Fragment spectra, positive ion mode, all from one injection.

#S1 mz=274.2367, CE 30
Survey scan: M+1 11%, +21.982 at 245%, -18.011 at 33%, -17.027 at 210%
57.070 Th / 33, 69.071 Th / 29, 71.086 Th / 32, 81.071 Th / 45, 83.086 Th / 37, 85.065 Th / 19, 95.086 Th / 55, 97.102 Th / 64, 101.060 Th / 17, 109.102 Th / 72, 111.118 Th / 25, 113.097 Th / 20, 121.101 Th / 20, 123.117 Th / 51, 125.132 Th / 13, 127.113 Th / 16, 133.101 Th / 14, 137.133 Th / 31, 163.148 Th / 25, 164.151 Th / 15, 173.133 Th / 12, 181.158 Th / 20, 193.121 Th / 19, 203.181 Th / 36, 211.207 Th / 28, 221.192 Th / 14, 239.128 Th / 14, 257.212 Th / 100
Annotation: The ion is C15H32NO3+. Retention 15.4 min.
Peaks: 57.070 C4H9+ | 69.071 C5H9+ | 71.086 C5H11+ | 81.071 C6H9+ (loss of C9H23NO3) | 83.086 C6H11+ (loss of C9H21NO3) | 85.065 C5H9O+ (loss of C10H23NO2) | 95.086 C7H11+ (loss of C8H21NO3) | 97.102 C7H13+ (loss of C8H19NO3) | 101.060 C5H9O2+ (loss of C10H23NO) | 109.102 C8H13+ (loss of C7H19NO3) | 111.118 C8H15+ (loss of C7H17NO3) | 113.097 C7H13O+ (loss of C8H19NO2) | 121.101 C9H13+ (loss of C6H19NO3) | 123.117 C9H15+ (loss of C6H17NO3) | 125.132 C9H17+ (loss of C6H15NO3) | 127.113 C8H15O+ (loss of C7H17NO2) | 133.101 C10H13+ (loss of C5H19NO3) | 137.133 C10H17+ (loss of C5H15NO3) | 163.148 C12H19+ (loss of C3H13NO3) | 181.158 C12H21O+ (loss of C3H11NO2) | 203.181 C15H23+ (loss of H9NO3) | 211.207 C14H27O+ (loss of CH5NO2) | 257.212 C15H29O3+ (loss of NH3)

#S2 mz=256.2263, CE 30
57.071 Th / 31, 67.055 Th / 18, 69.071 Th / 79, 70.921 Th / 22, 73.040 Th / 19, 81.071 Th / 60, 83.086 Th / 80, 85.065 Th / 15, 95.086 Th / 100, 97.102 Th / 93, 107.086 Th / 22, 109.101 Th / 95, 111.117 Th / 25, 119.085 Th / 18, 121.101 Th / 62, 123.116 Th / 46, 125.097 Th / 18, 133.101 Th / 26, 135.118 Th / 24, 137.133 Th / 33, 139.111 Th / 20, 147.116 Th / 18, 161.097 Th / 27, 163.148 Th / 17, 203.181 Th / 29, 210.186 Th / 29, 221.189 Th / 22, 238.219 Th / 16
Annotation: The ion is C15H30NO2+. Retention 14.7 min.
Peaks: 57.071 C4H9+ (loss of C11H21NO2) | 67.055 C5H7+ (loss of C10H23NO2) | 69.071 C5H9+ (loss of C10H21NO2) | 81.071 C6H9+ (loss of C9H21NO2) | 83.086 C6H11+ (loss of C9H19NO2) | 85.065 C5H9O+ (loss of C10H21NO) | 95.086 C7H11+ (loss of C8H19NO2) | 97.102 C7H13+ (loss of C8H17NO2) | 107.086 C8H11+ (loss of C7H19NO2) | 109.101 C8H13+ (loss of C7H17NO2) | 111.117 C8H15+ (loss of C7H15NO2) | 119.085 C9H11+ (loss of C6H19NO2) | 121.101 C9H13+ (loss of C6H17NO2) | 123.116 C9H15+ (loss of C6H15NO2) | 125.097 C8H13O+ (loss of C7H17NO) | 133.101 C10H13+ (loss of C5H17NO2) | 135.118 C10H15+ (loss of C5H15NO2) | 137.133 C10H17+ (loss of C5H13NO2) | 139.111 C9H15O+ (loss of C6H15NO) | 163.148 C12H19+ (loss of C3H11NO2) | 203.181 C15H23+ (loss of 2 H2O + NH3) | 210.186 C13H24NO+ (loss of C2H6O)

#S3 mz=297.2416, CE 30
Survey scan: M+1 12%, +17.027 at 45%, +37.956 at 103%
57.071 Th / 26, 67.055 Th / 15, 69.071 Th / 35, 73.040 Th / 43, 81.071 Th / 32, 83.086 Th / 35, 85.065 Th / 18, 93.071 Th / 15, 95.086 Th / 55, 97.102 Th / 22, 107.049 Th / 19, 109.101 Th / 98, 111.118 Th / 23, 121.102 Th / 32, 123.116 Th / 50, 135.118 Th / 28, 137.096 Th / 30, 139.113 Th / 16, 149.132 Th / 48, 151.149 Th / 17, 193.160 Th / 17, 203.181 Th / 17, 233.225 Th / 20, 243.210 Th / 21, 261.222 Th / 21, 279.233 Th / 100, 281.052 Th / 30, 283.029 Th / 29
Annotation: The ion is C18H33O3+. Retention 14.9 min.
Peaks: 57.071 C4H9+ | 67.055 C5H7+ | 69.071 C5H9+ | 81.071 C6H9+ | 83.086 C6H11+ | 85.065 C5H9O+ | 93.071 C7H9+ | 95.086 C7H11+ | 97.102 C7H13+ | 107.049 C7H7O+ (loss of C11H26O2) | 109.101 C8H13+ (loss of C10H20O3) | 111.118 C8H15+ (loss of C10H18O3) | 121.102 C9H13+ (loss of C9H20O3) | 123.116 C9H15+ (loss of C9H18O3) | 135.118 C10H15+ (loss of C8H18O3) | 137.096 C9H13O+ (loss of C9H20O2) | 139.113 C9H15O+ (loss of C9H18O2) | 151.149 C11H19+ (loss of C7H14O3) | 193.160 C13H21O+ (loss of C5H12O2) | 203.181 C15H23+ (loss of C3H10O3) | 261.222 C18H29O+ (loss of 2 H2O) | 279.233 C18H31O2+ (loss of H2O)

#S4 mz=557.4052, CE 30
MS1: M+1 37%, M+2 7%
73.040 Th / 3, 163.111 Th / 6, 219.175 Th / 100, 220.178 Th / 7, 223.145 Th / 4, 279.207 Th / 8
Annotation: The ion is C32H53N4O4+. Class: Benzene and substituted derivatives. Retention 15.3 min.
Structure candidates for C16H26N2O2 [2M+H]+, most likely first: (3,5-ditert-butyl-4-hydroxyphenyl)methylurea, CC(C)(C)c1cc(CNC(N)=O)cc(C(C)(C)C)c1O: 0.29 | CN(Cc1cc(C(C)(C)C)c(O)c(C(C)(C)C)c1)N=O (in silico): 0.10 | other: 0.61
Peaks: 219.175 C15H23O+ | 223.145 C12H19N2O2+

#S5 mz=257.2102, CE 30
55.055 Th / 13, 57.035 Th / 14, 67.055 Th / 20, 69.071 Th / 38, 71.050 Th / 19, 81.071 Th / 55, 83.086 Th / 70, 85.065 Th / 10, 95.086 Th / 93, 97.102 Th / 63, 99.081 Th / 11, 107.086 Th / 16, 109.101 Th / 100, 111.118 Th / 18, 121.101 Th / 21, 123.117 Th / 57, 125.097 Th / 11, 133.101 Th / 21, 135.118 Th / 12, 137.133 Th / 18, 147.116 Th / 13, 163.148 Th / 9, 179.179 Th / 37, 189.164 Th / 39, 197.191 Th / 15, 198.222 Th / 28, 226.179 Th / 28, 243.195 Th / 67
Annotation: Ion C15H29O3+, likely [M+H]+ of C15H28O3; structure open. Retention 14.7 min.
Structure candidates for C15H28O3 [M+H]+, most likely first: methyl 12-oxotetradecanoate, CCC(=O)CCCCCCCCCCC(=O)OC: 0.15 | other: 0.85
Peaks: 55.055 C4H7+ | 57.035 C3H5O+ | 67.055 C5H7+ (loss of C10H22O3) | 69.071 C5H9+ (loss of C10H20O3) | 71.050 C4H7O+ (loss of C11H22O2) | 81.071 C6H9+ (loss of C9H20O3) | 83.086 C6H11+ (loss of C9H18O3) | 85.065 C5H9O+ (loss of C10H20O2) | 95.086 C7H11+ (loss of C8H18O3) | 97.102 C7H13+ (loss of C8H16O3) | 99.081 C6H11O+ (loss of C9H18O2) | 107.086 C8H11+ (loss of C7H18O3) | 109.101 C8H13+ (loss of C7H16O3) | 111.118 C8H15+ (loss of C7H14O3) | 121.101 C9H13+ (loss of C6H16O3) | 123.117 C9H15+ (loss of C6H14O3) | 125.097 C8H13O+ (loss of C7H16O2) | 133.101 C10H13+ (loss of C5H16O3) | 135.118 C10H15+ (loss of C5H14O3) | 137.133 C10H17+ (loss of C5H12O3) | 163.148 C12H19+ (loss of C3H10O3) | 189.164 C14H21+ (loss of CH8O3) | 197.191 C13H25O+ (loss of C2H4O2)

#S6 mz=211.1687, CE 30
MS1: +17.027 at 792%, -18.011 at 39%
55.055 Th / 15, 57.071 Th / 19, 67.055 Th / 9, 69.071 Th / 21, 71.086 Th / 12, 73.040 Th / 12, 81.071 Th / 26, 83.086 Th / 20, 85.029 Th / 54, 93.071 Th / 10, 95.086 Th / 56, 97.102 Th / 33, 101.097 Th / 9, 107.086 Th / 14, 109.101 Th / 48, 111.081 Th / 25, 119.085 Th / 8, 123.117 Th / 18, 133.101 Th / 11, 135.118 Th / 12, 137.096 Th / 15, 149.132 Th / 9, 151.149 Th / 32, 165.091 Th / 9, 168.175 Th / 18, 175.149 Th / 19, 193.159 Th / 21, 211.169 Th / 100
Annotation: The ion is C13H23O2+. Retention 14.8 min.
Peaks: 55.055 C4H7+ (loss of C9H16O2) | 57.071 C4H9+ (loss of C9H14O2) | 67.055 C5H7+ (loss of C8H16O2) | 69.071 C5H9+ (loss of C8H14O2) | 71.086 C5H11+ (loss of C8H12O2) | 81.071 C6H9+ (loss of C7H14O2) | 83.086 C6H11+ (loss of C7H12O2) | 85.029 C4H5O2+ (loss of C9H18) | 93.071 C7H9+ (loss of C6H14O2) | 95.086 C7H11+ (loss of C6H12O2) | 97.102 C7H13+ (loss of C6H10O2) | 101.097 C6H13O+ (loss of C7H10O) | 107.086 C8H11+ (loss of C5H12O2) | 109.101 C8H13+ (loss of C5H10O2) | 111.081 C7H11O+ (loss of C6H12O) | 123.117 C9H15+ (loss of C4H8O2) | 133.101 C10H13+ (loss of C3H10O2) | 135.118 C10H15+ (loss of C3H8O2) | 137.096 C9H13O+ (loss of C4H10O) | 151.149 C11H19+ (loss of C2H4O2) | 175.149 C13H19+ (loss of 2 H2O) | 193.159 C13H21O+ (loss of H2O) | 211.169 precursor

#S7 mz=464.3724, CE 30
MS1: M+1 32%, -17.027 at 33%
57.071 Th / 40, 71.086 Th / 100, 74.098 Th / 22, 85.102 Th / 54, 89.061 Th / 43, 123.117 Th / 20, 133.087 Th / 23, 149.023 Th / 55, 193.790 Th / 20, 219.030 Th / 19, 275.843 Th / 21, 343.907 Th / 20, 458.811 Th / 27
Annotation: The ion is C28H50NO4+. Retention 15.2 min.
Peaks: 57.071 C4H9+ | 71.086 C5H11+ | 85.102 C6H13+ | 123.117 C9H15+ | 149.023 C8H5O3+

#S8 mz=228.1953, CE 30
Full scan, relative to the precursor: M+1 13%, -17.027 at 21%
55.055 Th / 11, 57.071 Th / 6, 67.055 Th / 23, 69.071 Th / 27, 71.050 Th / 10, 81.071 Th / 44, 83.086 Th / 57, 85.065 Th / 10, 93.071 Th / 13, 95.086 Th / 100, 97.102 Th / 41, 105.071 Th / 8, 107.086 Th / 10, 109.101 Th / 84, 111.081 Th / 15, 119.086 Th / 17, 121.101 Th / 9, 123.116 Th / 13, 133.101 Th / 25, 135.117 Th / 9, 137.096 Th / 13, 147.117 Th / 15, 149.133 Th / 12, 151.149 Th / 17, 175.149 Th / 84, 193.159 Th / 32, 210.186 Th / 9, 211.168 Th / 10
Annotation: The ion is C13H26NO2+. Retention 14.8 min.
Peaks: 55.055 C4H7+ (loss of C9H19NO2) | 57.071 C4H9+ (loss of C9H17NO2) | 67.055 C5H7+ (loss of C8H19NO2) | 69.071 C5H9+ (loss of C8H17NO2) | 71.050 C4H7O+ (loss of C9H19NO) | 81.071 C6H9+ (loss of C7H17NO2) | 83.086 C6H11+ (loss of C7H15NO2) | 85.065 C5H9O+ (loss of C8H17NO) | 93.071 C7H9+ (loss of C6H17NO2) | 95.086 C7H11+ (loss of C6H15NO2) | 97.102 C7H13+ (loss of C6H13NO2) | 105.071 C8H9+ (loss of C5H17NO2) | 107.086 C8H11+ (loss of C5H15NO2) | 109.101 C8H13+ (loss of C5H13NO2) | 111.081 C7H11O+ (loss of C6H15NO) | 119.086 C9H11+ (loss of C4H15NO2) | 121.101 C9H13+ (loss of C4H13NO2) | 123.116 C9H15+ (loss of C4H11NO2) | 133.101 C10H13+ (loss of C3H13NO2) | 135.117 C10H15+ (loss of C3H11NO2) | 147.117 C11H15+ (loss of C2H11NO2) | 149.133 C11H17+ (loss of C2H9NO2) | 151.149 C11H19+ (loss of C2H7NO2) | 175.149 C13H19+ (loss of 2 H2O + NH3) | 193.159 C13H21O+ (loss of H2O + NH3) | 210.186 C13H24NO+ (loss of H2O)

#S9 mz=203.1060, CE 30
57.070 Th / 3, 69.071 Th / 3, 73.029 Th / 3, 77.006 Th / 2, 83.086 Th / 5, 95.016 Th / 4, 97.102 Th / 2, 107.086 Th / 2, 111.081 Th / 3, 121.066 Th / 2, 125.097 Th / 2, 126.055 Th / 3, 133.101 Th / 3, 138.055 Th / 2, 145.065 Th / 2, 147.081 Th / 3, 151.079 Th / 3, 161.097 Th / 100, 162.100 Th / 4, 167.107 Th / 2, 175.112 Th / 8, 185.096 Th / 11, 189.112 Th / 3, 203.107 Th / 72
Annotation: The ion is C13H15O2+. Retention 15.0 min.
Peaks: 83.086 C6H11+ (loss of C7H4O2) | 161.097 C11H13O+ (loss of C2H2O) | 175.112 C12H15O+ (loss of CO) | 185.096 C13H13O+ (loss of H2O) | 203.107 precursor

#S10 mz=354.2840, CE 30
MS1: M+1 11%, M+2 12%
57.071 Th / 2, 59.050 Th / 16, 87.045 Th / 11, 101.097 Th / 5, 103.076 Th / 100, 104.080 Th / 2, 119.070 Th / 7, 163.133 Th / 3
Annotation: Ion C17H40NO6+, likely [M+NH4]+ of C17H36O6; structure open. Retention 14.9 min.
Structure candidates for C17H36O6 [M+NH4]+, most likely first: CCCCOCCOCCOCOCCOCCOCCCC: 0.42 | other: 0.58
Peaks: 59.050 C3H7O+ | 87.045 C4H7O2+ | 101.097 C6H13O+ | 103.076 C5H11O2+ | 119.070 C5H11O3+

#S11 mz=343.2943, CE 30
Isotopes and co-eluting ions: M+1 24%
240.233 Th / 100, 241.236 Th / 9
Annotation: The ion is C19H39N2O3+. Retention 14.9 min.
Peaks: 240.233 C15H30NO+ (loss of C4H9NO2)

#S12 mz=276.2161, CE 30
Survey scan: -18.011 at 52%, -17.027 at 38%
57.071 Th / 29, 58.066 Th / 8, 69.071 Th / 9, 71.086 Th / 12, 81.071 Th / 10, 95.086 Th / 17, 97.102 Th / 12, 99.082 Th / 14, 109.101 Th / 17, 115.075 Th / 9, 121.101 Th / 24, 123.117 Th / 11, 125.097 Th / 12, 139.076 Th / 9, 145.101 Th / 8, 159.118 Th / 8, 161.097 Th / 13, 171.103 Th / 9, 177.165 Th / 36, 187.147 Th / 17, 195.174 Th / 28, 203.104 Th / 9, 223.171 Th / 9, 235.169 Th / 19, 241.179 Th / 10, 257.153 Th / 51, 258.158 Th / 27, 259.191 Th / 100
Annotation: Ion C14H30NO4+, likely [M+NH4]+ of C14H26O4; structure open. Retention 14.8 min.
Structure candidates for C14H26O4 [M+NH4]+, most likely first: Tetradecanedioic acid, O=C(O)CCCCCCCCCCCCC(=O)O: 0.28 | other: 0.72
Peaks: 57.071 C4H9+ | 69.071 C5H9+ | 71.086 C5H11+ | 81.071 C6H9+ (loss of C8H21NO4) | 95.086 C7H11+ (loss of C7H19NO4) | 97.102 C7H13+ (loss of C7H17NO4) | 99.082 C6H11O+ (loss of C8H19NO3) | 109.101 C8H13+ (loss of C6H17NO4) | 115.075 C6H11O2+ (loss of C8H19NO2) | 121.101 C9H13+ (loss of C5H17NO4) | 123.117 C9H15+ (loss of C5H15NO4) | 125.097 C8H13O+ (loss of C6H17NO3) | 139.076 C8H11O2+ (loss of C6H19NO2) | 145.101 C11H13+ (loss of C3H17NO4) | 159.118 C12H15+ (loss of C2H15NO4) | 177.165 C13H21+ (loss of CH9NO4) | 223.171 C14H23O2+ (loss of 2 H2O + NH3) | 259.191 C14H27O4+ (loss of NH3)

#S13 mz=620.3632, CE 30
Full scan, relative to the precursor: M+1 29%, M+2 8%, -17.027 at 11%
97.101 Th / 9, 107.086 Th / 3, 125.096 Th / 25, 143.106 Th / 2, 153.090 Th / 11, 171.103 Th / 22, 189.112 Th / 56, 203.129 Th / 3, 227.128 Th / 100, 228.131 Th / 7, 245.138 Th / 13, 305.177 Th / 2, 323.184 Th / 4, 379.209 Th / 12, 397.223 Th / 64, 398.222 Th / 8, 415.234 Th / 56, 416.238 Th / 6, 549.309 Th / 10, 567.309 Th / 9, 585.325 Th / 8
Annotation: Ion formula probably C30H54NO12+. Retention 15.1 min.
Peaks: 97.101 C7H13+ | 125.096 C8H13O+ | 171.103 C9H15O3+ | 189.112 C9H17O4+ | 227.128 C12H19O4+ | 397.223 C21H33O7+ | 415.234 C21H35O8+ | 549.309 C30H45O9+ (loss of H9NO3)

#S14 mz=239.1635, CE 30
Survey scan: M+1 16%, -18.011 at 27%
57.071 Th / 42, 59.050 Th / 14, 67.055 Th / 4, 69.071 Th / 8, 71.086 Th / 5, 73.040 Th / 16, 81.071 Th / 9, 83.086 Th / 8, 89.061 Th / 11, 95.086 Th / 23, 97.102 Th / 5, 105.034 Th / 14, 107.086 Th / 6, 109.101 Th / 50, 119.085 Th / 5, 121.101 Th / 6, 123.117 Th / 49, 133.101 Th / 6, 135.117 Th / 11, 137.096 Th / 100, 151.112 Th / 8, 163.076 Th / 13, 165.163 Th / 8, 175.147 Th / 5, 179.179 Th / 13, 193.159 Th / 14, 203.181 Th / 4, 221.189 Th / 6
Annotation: Ion C14H23O3+, likely [M+H]+ of C14H22O3; structure open. Retention 14.8 min.
Peaks: 57.071 C4H9+ (loss of C10H14O3) | 59.050 C3H7O+ (loss of C11H16O2) | 67.055 C5H7+ (loss of C9H16O3) | 69.071 C5H9+ (loss of C9H14O3) | 71.086 C5H11+ (loss of C9H12O3) | 81.071 C6H9+ (loss of C8H14O3) | 83.086 C6H11+ (loss of C8H12O3) | 95.086 C7H11+ (loss of C7H12O3) | 97.102 C7H13+ (loss of C7H10O3) | 105.034 C7H5O+ (loss of C7H18O2) | 107.086 C8H11+ (loss of C6H12O3) | 109.101 C8H13+ (loss of C6H10O3) | 119.085 C9H11+ (loss of C5H12O3) | 121.101 C9H13+ (loss of C5H10O3) | 123.117 C9H15+ (loss of C5H8O3) | 133.101 C10H13+ (loss of C4H10O3) | 135.117 C10H15+ (loss of C4H8O3) | 137.096 C9H13O+ (loss of C5H10O2) | 151.112 C10H15O+ (loss of C4H8O2) | 193.159 C13H21O+ (loss of CH2O2)

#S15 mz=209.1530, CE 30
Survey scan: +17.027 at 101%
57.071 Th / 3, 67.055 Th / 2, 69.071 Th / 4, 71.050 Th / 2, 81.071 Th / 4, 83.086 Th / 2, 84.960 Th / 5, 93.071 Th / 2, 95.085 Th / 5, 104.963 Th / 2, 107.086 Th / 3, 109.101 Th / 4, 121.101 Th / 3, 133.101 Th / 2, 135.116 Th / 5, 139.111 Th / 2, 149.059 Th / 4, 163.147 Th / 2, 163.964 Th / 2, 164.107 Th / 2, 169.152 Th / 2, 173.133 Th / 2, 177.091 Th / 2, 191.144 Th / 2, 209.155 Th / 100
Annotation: The ion is C13H21O2+. Retention 15.0 min.
Peaks: 57.071 C4H9+ (loss of C9H12O2) | 67.055 C5H7+ (loss of C8H14O2) | 69.071 C5H9+ (loss of C8H12O2) | 71.050 C4H7O+ (loss of C9H14O) | 81.071 C6H9+ (loss of C7H12O2) | 83.086 C6H11+ (loss of C7H10O2) | 93.071 C7H9+ (loss of C6H12O2) | 95.085 C7H11+ (loss of C6H10O2) | 107.086 C8H11+ (loss of C5H10O2) | 109.101 C8H13+ (loss of C5H8O2) | 121.101 C9H13+ (loss of C4H8O2) | 133.101 C10H13+ (loss of C3H8O2) | 139.111 C9H15O+ (loss of C4H6O) | 173.133 C13H17+ (loss of 2 H2O) | 191.144 C13H19O+ (loss of H2O) | 209.155 precursor

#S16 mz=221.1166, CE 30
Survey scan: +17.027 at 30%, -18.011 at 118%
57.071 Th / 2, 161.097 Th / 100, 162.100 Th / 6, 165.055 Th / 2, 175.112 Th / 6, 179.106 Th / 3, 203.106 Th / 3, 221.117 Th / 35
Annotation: The ion is C13H17O3+. Retention 15.0 min.
Peaks: 161.097 C11H13O+ (loss of C2H4O2) | 175.112 C12H15O+ (loss of CH2O2) | 221.117 precursor

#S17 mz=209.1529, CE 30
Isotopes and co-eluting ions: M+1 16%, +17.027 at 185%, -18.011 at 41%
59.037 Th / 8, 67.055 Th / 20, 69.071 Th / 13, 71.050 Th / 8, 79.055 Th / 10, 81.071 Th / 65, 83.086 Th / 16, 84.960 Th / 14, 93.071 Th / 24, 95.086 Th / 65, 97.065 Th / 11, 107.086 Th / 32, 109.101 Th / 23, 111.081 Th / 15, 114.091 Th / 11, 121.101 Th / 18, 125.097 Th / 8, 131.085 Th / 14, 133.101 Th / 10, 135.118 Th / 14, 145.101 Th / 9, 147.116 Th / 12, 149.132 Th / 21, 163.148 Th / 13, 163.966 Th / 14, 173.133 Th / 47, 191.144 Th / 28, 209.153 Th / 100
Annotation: The ion is C13H21O2+. Retention 15.6 min.
Peaks: 67.055 C5H7+ (loss of C8H14O2) | 69.071 C5H9+ (loss of C8H12O2) | 71.050 C4H7O+ (loss of C9H14O) | 79.055 C6H7+ (loss of C7H14O2) | 81.071 C6H9+ (loss of C7H12O2) | 83.086 C6H11+ (loss of C7H10O2) | 93.071 C7H9+ (loss of C6H12O2) | 95.086 C7H11+ (loss of C6H10O2) | 97.065 C6H9O+ (loss of C7H12O) | 107.086 C8H11+ (loss of C5H10O2) | 109.101 C8H13+ (loss of C5H8O2) | 111.081 C7H11O+ (loss of C6H10O) | 121.101 C9H13+ (loss of C4H8O2) | 125.097 C8H13O+ (loss of C5H8O) | 131.085 C10H11+ (loss of C3H10O2) | 133.101 C10H13+ (loss of C3H8O2) | 135.118 C10H15+ (loss of C3H6O2) | 145.101 C11H13+ (loss of C2H8O2) | 163.148 C12H19+ (loss of CH2O2) | 173.133 C13H17+ (loss of 2 H2O) | 191.144 C13H19O+ (loss of H2O) | 209.153 precursor

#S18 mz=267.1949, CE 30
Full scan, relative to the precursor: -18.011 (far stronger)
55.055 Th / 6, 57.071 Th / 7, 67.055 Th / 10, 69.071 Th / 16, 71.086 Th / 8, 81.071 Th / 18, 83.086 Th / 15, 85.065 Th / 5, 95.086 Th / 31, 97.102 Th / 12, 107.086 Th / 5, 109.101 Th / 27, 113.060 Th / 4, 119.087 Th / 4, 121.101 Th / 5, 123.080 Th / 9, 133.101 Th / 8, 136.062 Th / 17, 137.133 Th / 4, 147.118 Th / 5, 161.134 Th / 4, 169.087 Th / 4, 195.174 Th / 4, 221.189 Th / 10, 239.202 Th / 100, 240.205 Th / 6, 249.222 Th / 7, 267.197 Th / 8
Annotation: The ion is C16H27O3+. Retention 15.3 min.
Peaks: 55.055 C4H7+ | 57.071 C4H9+ | 67.055 C5H7+ | 69.071 C5H9+ (loss of C11H18O3) | 71.086 C5H11+ (loss of C11H16O3) | 81.071 C6H9+ (loss of C10H18O3) | 83.086 C6H11+ (loss of C10H16O3) | 85.065 C5H9O+ (loss of C11H18O2) | 95.086 C7H11+ (loss of C9H16O3) | 97.102 C7H13+ (loss of C9H14O3) | 107.086 C8H11+ (loss of C8H16O3) | 109.101 C8H13+ (loss of C8H14O3) | 113.060 C6H9O2+ (loss of C10H18O) | 119.087 C9H11+ (loss of C7H16O3) | 121.101 C9H13+ (loss of C7H14O3) | 123.080 C8H11O+ (loss of C8H16O2) | 133.101 C10H13+ (loss of C6H14O3) | 147.118 C11H15+ (loss of C5H12O3) | 239.202 C15H27O2+ (loss of CO) | 267.197 precursor

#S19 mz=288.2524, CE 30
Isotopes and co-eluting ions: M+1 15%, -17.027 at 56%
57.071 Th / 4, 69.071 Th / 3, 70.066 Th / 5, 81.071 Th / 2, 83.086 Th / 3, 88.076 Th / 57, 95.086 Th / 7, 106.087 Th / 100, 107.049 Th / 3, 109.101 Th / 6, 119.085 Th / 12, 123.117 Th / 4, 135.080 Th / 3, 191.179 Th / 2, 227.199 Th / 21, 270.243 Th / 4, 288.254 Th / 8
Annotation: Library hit: Lauryl diethanolamide; C16H33NO3; [M+H]+; CCCCCCCCCCCC(=O)N(CCO)CCO. Chain isomers are possible. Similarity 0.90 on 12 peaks. Retention 15.5 min.
Peaks: 70.066 C4H8N+ | 81.071 C6H9+ | 83.086 C6H11+ | 88.076 C4H10NO+ | 95.086 C7H11+ (loss of C9H23NO3) | 106.087 C4H12NO2+ (loss of C12H22O) | 109.101 C8H13+ (loss of C8H21NO3) | 288.254 precursor

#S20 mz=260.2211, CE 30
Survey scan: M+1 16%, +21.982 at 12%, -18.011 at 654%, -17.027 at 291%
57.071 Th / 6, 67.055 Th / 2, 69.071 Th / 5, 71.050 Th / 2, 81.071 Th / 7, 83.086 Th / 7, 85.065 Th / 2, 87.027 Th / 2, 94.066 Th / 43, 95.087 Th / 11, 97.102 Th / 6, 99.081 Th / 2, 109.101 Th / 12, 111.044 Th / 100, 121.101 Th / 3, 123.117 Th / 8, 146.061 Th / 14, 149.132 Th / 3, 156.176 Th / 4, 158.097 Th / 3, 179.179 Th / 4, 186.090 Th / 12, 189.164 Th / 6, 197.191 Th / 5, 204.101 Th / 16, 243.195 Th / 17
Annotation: The ion is C14H30NO3+. Retention 14.7 min.
Peaks: 57.071 C4H9+ | 69.071 C5H9+ (loss of C9H21NO3) | 81.071 C6H9+ (loss of C8H21NO3) | 83.086 C6H11+ (loss of C8H19NO3) | 95.087 C7H11+ (loss of C7H19NO3) | 97.102 C7H13+ (loss of C7H17NO3) | 109.101 C8H13+ (loss of C6H17NO3) | 111.044 C6H7O2+ (loss of C8H23NO) | 123.117 C9H15+ (loss of C5H15NO3) | 189.164 C14H21+ (loss of H9NO3) | 197.191 C13H25O+ (loss of CH5NO2)

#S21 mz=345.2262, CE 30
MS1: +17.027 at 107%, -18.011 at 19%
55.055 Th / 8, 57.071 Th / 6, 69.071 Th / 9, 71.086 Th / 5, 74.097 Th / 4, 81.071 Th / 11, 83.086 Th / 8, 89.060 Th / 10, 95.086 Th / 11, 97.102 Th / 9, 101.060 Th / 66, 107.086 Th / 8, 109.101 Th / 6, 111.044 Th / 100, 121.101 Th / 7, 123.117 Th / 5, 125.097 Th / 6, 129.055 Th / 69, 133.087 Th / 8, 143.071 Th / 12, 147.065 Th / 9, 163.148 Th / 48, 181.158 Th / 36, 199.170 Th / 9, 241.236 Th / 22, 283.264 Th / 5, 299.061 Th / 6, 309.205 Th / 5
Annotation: Ion C18H33O6+, likely [M+H]+ of C18H32O6; structure open. Retention 15.1 min.
Structure candidates for C18H32O6 [M+H]+, most likely first: O=C(O)CCCCCCCCCCCOC(=O)CCCCC(=O)O (in silico): 0.13 | other: 0.87
Peaks: 55.055 C4H7+ | 57.071 C4H9+ | 69.071 C5H9+ | 71.086 C5H11+ | 81.071 C6H9+ | 83.086 C6H11+ | 89.060 C4H9O2+ | 95.086 C7H11+ | 97.102 C7H13+ | 101.060 C5H9O2+ | 107.086 C8H11+ | 109.101 C8H13+ | 111.044 C6H7O2+ | 121.101 C9H13+ | 123.117 C9H15+ | 125.097 C8H13O+ | 129.055 C6H9O3+ | 133.087 C6H13O3+ | 143.071 C7H11O3+ | 147.065 C6H11O4+ (loss of C12H22O2) | 163.148 C12H19+ (loss of C6H14O6) | 199.170 C12H23O2+ (loss of C6H10O4)

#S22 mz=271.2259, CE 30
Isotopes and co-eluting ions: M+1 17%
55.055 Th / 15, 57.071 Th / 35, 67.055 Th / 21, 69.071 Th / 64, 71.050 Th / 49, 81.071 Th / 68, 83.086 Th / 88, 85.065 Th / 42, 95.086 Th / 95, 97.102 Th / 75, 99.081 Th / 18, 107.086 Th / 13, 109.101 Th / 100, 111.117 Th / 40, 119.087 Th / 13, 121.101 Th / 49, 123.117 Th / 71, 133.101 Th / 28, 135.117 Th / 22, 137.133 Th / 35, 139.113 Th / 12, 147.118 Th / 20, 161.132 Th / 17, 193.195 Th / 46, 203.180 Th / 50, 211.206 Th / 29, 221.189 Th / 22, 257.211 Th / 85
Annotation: Ion C16H31O3+, likely [M+H]+ of C16H30O3; structure open. Retention 15.4 min.
Peaks: 55.055 C4H7+ | 57.071 C4H9+ | 67.055 C5H7+ | 69.071 C5H9+ | 71.050 C4H7O+ | 81.071 C6H9+ (loss of C10H22O3) | 83.086 C6H11+ (loss of C10H20O3) | 85.065 C5H9O+ (loss of C11H22O2) | 95.086 C7H11+ (loss of C9H20O3) | 97.102 C7H13+ (loss of C9H18O3) | 99.081 C6H11O+ (loss of C10H20O2) | 107.086 C8H11+ (loss of C8H20O3) | 109.101 C8H13+ (loss of C8H18O3) | 111.117 C8H15+ (loss of C8H16O3) | 119.087 C9H11+ (loss of C7H20O3) | 121.101 C9H13+ (loss of C7H18O3) | 123.117 C9H15+ (loss of C7H16O3) | 133.101 C10H13+ (loss of C6H18O3) | 135.117 C10H15+ (loss of C6H16O3) | 137.133 C10H17+ (loss of C6H14O3) | 139.113 C9H15O+ (loss of C7H16O2) | 147.118 C11H15+ (loss of C5H16O3) | 193.195 C14H25+ (loss of C2H6O3) | 203.180 C15H23+ (loss of CH8O3) | 211.206 C14H27O+ (loss of C2H4O2) | 257.211 C15H29O3+ (loss of CH2)

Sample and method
Organism: Homo sapiens
Instrument: Agilent 6545 QTOF
Strain: MDA-MB-231
Material: breast cancer cells
Genotype: control (empty vector)
Extract: 80% methanol
Run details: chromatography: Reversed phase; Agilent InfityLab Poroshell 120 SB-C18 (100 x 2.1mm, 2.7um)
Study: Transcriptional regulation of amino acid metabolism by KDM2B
